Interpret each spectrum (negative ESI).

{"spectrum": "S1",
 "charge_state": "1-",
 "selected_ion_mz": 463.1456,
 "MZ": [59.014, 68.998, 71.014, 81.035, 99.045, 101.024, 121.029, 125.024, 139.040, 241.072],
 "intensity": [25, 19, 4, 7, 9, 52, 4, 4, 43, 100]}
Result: Ion C19H27O13-, likely [M+CH3COO]- of C17H24O11; structure open. Confidence 0.90. Collision energy 27.5.
Chance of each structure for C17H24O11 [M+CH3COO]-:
  gardenoside, COC(=O)C1=COC(OC2OC(CO)C(O)C(O)C2O)C2C1C=CC2(O)CO 0.08
  Theviridoside, COC(=O)C1=COC(OC2OC(CO)C(O)C(O)C2O)C2C(CO)=CCC12O 0.06
  other 0.86
Peaks:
  59.014 C2H3O2-
  68.998 C3HO2-
  81.035 C5H5O-
  99.045 C5H7O2-
  101.024 C4H5O3-
  125.024 C6H5O3-
  139.040 C7H7O3-
  241.072 C11H13O6-

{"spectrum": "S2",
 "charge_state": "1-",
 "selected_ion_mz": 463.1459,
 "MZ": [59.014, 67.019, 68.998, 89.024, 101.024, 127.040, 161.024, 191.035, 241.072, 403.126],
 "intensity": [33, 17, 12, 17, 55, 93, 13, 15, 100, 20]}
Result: Ion C19H27O13-, likely [M+CH3COO]- of C17H24O11; structure open. Confidence 0.89. Collision energy 27.5.
Chance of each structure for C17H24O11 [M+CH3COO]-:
  gardenoside, COC(=O)C1=COC(OC2OC(CO)C(O)C(O)C2O)C2C1C=CC2(O)CO 0.08
  Theviridoside, COC(=O)C1=COC(OC2OC(CO)C(O)C(O)C2O)C2C(CO)=CCC12O 0.06
  other 0.86
Peaks:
  59.014 C2H3O2-
  67.019 C4H3O-
  68.998 C3HO2-
  89.024 C3H5O3-
  101.024 C4H5O3-
  127.040 C6H7O3-
  161.024 C9H5O3-
  191.035 C10H7O4-
  241.072 C11H13O6-
  403.126 C17H23O11- loss of C2H4O2

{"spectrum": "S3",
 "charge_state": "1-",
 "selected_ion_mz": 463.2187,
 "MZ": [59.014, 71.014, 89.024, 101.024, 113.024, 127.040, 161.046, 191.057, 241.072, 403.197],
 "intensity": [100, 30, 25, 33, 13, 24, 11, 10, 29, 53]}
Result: Composition C21H35O11-; not identified further. Confidence 1.00. Collision energy 27.5.
Peaks:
  59.014 C2H3O2-
  71.014 C3H3O2-
  89.024 C3H5O3-
  101.024 C4H5O3-
  113.024 C5H5O3-
  127.040 C6H7O3-
  161.046 C6H9O5-
  191.057 C7H11O6-
  241.072 C11H13O6-
  403.197 C19H31O9- loss of C2H4O2

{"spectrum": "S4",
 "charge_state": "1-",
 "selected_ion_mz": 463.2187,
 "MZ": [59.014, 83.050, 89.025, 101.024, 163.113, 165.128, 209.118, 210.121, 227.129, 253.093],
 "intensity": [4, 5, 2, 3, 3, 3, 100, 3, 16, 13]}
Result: Composition C21H35O11-; not identified further. Confidence 0.98. Collision energy 27.5.
Peaks:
  83.050 C5H7O-
  209.118 C12H17O3-
  227.129 C12H19O4-
  253.093 C9H17O8-

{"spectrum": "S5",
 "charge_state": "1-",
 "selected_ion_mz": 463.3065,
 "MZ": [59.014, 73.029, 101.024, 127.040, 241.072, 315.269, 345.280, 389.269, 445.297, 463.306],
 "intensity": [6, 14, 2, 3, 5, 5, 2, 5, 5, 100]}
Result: Composition C27H43O6-; not identified further. Confidence 0.99. Collision energy 27.5.
Peaks:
  59.014 C2H3O2-
  73.029 C3H5O2-
  101.024 C4H5O3-
  127.040 C6H7O3-
  241.072 C11H13O6-
  315.269 C22H35O-
  345.280 C23H37O2-
  445.297 C27H41O5- loss of H2O
  463.306 precursor

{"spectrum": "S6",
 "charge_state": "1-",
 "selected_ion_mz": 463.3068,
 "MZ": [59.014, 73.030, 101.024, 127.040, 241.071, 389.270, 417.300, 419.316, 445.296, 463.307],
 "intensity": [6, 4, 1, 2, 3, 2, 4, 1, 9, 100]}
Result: Composition C27H43O6-; not identified further. Confidence 0.99. Collision energy 27.5.
Peaks:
  59.014 C2H3O2-
  73.030 C3H5O2-
  101.024 C4H5O3-
  127.040 C6H7O3-
  241.071 C11H13O6-
  389.270 C24H37O4- loss of C3H6O2
  419.316 C26H43O4- loss of CO2
  445.296 C27H41O5- loss of H2O
  463.307 precursor

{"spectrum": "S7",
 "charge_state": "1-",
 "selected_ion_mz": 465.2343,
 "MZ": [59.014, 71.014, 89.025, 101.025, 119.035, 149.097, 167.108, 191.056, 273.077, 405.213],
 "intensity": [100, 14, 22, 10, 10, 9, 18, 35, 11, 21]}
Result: Composition C21H37O11-; not identified further. Confidence 1.00. Collision energy 27.5.
Peaks:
  59.014 C2H3O2-
  71.014 C3H3O2-
  89.025 C3H5O3-
  101.025 C4H5O3-
  119.035 C4H7O4-
  149.097 C10H13O-
  167.108 C10H15O2-
  191.056 C7H11O6-
  405.213 C19H33O9- loss of C2H4O2

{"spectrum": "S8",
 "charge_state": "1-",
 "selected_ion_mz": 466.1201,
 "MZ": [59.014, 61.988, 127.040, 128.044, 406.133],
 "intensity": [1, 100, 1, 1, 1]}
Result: Level 4: C17H24NO14-. Collision energy 27.5.

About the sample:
Species named by the depositors: Gardenia jasminoides
Instrument: Q Exactive
Study: Reference metabolome of Gardenia jasminoides, several tissues, redundant spectra removed
